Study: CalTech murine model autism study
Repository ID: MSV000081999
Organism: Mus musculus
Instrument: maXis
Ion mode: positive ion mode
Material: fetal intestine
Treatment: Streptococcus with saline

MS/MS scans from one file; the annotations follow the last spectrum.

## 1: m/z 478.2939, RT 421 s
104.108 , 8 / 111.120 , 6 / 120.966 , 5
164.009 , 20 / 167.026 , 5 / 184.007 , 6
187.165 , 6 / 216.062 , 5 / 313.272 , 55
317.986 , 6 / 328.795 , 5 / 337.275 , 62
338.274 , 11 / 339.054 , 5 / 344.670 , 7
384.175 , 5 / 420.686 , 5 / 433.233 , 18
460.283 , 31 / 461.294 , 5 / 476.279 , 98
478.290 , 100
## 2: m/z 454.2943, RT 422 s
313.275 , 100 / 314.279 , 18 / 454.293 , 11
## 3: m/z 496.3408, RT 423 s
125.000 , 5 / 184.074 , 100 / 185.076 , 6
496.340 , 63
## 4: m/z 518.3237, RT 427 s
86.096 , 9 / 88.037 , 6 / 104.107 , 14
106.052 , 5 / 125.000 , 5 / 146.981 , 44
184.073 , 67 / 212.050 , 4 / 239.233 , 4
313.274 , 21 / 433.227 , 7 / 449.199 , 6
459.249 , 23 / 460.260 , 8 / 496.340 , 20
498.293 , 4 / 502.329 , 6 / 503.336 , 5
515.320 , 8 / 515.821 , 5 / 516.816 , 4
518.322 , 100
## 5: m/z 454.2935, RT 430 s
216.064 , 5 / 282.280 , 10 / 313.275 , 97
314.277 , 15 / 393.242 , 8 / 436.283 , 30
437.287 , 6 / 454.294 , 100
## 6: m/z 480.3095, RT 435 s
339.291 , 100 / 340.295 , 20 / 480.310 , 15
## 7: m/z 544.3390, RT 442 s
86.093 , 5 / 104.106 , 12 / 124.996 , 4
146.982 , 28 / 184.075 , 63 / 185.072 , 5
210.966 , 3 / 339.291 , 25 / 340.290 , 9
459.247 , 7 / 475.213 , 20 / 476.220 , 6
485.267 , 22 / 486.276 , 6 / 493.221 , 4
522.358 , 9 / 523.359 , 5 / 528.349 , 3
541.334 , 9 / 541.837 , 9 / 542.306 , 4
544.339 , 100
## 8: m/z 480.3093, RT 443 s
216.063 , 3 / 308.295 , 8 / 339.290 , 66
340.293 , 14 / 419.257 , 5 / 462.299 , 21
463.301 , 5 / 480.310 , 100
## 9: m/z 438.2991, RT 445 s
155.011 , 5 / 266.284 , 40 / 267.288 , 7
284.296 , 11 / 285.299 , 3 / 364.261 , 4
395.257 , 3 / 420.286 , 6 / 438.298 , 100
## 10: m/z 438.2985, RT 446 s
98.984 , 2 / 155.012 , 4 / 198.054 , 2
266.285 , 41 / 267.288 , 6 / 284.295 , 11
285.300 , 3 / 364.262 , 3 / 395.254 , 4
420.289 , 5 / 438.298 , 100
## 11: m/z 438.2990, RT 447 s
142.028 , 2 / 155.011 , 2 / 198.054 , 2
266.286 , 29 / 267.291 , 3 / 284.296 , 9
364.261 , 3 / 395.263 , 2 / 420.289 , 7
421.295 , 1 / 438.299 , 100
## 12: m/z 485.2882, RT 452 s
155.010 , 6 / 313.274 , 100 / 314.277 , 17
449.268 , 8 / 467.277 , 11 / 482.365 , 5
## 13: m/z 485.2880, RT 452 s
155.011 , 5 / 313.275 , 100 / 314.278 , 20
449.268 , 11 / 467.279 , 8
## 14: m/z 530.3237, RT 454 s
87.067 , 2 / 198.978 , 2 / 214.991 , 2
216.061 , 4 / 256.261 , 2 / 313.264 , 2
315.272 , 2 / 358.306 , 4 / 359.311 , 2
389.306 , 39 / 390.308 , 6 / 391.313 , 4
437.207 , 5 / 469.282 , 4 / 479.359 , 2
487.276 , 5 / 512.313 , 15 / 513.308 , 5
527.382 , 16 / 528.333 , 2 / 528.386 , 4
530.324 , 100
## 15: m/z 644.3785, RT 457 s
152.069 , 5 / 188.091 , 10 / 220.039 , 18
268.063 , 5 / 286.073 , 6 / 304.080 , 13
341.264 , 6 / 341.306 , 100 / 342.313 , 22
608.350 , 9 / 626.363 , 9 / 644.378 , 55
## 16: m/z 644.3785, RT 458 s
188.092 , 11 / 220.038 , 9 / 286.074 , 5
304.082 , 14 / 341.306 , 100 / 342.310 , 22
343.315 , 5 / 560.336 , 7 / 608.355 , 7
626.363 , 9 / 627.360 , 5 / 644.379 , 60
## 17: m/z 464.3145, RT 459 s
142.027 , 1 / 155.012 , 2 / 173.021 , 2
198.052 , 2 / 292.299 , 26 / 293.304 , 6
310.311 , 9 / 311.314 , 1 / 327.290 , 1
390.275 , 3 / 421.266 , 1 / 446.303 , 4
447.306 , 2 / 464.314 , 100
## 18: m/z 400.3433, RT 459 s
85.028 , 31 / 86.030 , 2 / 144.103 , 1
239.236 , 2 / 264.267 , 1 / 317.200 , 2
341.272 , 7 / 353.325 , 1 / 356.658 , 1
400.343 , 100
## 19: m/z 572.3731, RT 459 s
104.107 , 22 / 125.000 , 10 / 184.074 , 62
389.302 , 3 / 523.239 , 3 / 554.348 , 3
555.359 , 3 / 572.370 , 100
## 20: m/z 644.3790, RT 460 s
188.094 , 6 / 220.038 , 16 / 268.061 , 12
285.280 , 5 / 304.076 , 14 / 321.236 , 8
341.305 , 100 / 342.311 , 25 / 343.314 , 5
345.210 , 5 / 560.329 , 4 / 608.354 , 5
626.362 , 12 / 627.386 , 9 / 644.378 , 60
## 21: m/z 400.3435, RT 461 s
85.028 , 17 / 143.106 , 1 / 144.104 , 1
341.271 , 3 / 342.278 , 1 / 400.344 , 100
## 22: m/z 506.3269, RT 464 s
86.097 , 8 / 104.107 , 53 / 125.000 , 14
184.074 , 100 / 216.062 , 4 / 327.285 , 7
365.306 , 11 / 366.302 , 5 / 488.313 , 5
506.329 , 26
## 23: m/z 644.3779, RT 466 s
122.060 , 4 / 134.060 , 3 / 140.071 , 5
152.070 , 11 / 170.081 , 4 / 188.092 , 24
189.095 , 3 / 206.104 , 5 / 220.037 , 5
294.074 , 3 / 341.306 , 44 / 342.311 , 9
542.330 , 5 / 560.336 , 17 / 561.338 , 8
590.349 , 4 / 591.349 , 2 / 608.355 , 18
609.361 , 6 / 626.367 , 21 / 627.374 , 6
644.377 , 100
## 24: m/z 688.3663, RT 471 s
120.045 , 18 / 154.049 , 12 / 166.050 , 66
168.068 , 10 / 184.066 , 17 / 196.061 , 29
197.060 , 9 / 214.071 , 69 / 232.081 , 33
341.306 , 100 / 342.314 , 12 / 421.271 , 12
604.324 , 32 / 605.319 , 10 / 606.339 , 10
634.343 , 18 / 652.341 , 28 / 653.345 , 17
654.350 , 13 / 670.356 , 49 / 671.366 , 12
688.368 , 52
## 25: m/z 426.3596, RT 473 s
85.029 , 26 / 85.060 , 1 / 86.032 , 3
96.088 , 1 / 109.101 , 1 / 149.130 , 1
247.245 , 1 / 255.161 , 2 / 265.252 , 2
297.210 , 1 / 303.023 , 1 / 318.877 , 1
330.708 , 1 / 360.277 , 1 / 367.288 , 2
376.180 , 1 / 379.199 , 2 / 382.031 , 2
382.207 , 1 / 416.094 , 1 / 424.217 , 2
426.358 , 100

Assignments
1 (478.2939): Lipid: LPE 18:2 (C23H44NO7P, [M+H]+).
2 (454.2943): Lipid: LPE 16:0 (C21H44NO7P, [M+H]+). The spectrum gives chain length, not branching or attachment site.
3 (496.3408): Ion formula C24H51NO7P+; adduct and structure open. Class: Glycerophospholipids.
4 (518.3237): Ion formula C24H50NNaO7P+; adduct and structure open. Class: Glycerophospholipids.
5 (454.2935): [M+H]+ of LPE 16:0, C21H44NO7P (rule-based lipid annotation).
6 (480.3095): Lipid: LPE 18:1 (C23H46NO7P, [M+H]+).
7 (544.3390): Ion formula C26H52NNaO7P+; adduct and structure open. Class: Glycerophospholipids.
8 (480.3093): LPE 18:1, C23H46NO7P, [M+H]+; lysophosphatidylethanolamine by its class-specific fragments. Double-bond position and branching are not determined.
9 (438.2991): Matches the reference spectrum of LPE O-16:1: C21H44NO6P, ion [M+H]+. (ether lysophosphatidylethanolamine)
10 (438.2985): Lipid LPE O-16:1 (C21H44NO6P, [M+H]+), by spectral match. Compound class: ether lysophosphatidylethanolamine.
11 (438.2990): [M+H]+ of C21H44NO6P. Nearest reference: LPE O-16:1; the fit is partial. Belongs to ether lysophosphatidylethanolamine.
12 (485.2882): Level 3: C22H45O9P | [M+H]+ | LPG 16:0 or isomer. Compound class: lysophosphatidylglycerol.
13 (485.2880): [M+H]+ of LPG 16:0, C22H45O9P; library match, given at the level the spectrum supports. Class: lysophosphatidylglycerol.
14 (530.3237): Level 3: LPE 22:4 | C27H48NO7P | [M+H]+.
15 (644.3785): C29H59NO12P+; most likely C29H58NO12P as [M+H]+. No structure assigned. Class: Glycerophospholipids.
Ranked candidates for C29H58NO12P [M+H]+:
  CCCCCCCCCCCCCCCCCC(=O)OCC(O)COP(=O)(O)OCCNCC1(O)OCC(O)C(O)C1O (0.11)
  CCCCCCCCCCCCCCCCCC(=O)OC(CO)COP(=O)(O)OCCNCC1(O)OCC(O)C(O)C1O (0.04)
  something else (0.85)
16 (644.3785): C29H59NO12P+; most likely C29H58NO12P as [M+H]+. No structure assigned. Class: Glycerophospholipids.
Ranked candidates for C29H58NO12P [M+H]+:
  CCCCCCCCCCCCCCCCCC(=O)OCC(O)COP(=O)(O)OCCNCC1(O)OCC(O)C(O)C1O (0.10)
  CCCCCCCCCCCCCCCCCC(=O)OC(CO)COP(=O)(O)OCCNCC1(O)OCC(O)C(O)C1O (0.04)
  something else (0.86)
17 (464.3145): Tentative: LPE O-18:2 (C23H46NO6P, [M+H]+). The chain is known only by its carbons and double bonds. Class: ether lysophosphatidylethanolamine.
18 (400.3433): Lipid: CAR 16:0 (C23H45NO4, [M+H]+).
19 (572.3731): LPC 22:4, C30H54NO7P, [M+H]+; lysophosphatidylcholine by its class-specific fragments.
20 (644.3790): C29H59NO12P+; most likely C29H58NO12P as [M+H]+. No structure assigned. Class: Glycerophospholipids.
Ranked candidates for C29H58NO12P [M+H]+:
  CCCCCCCCCCCCCCCCCC(=O)OCC(O)COP(=O)(O)OCCNCC1(O)OCC(O)C(O)C1O (0.10)
  CCCCCCCCCCCCCCCCCC(=O)OC(CO)COP(=O)(O)OCCNCC1(O)OCC(O)C(O)C1O (0.04)
  something else (0.86)
21 (400.3435): Ion formula C23H46NO4+; adduct and structure open. Class: Fatty Acyls.
22 (506.3269): Ion formula C25H49NO7P+; adduct and structure open. Class: Glycerophospholipids.
23 (644.3779): C29H59NO12P+; most likely C29H58NO12P as [M+H]+. No structure assigned. Class: Glycerophospholipids.
Ranked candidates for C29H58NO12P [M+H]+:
  CCCCCCCCCCCCCCCCCC(=O)OCC(O)COP(=O)(O)OCCNCC1(O)OCC(O)C(O)C1O (0.32)
  CCCCCCCCCCCCCCCCCC(=O)OC(CO)COP(=O)(O)OCCNCC1(O)OCC(O)C(O)C1O (0.17)
  something else (0.51)
24 (688.3663): Formula C34H47F2N7O6 ([M+H]+), rings plus double bonds: 14. No structure assigned.
25 (426.3596): Ion formula C25H48NO4+; adduct and structure open. Class: Fatty Acyls.
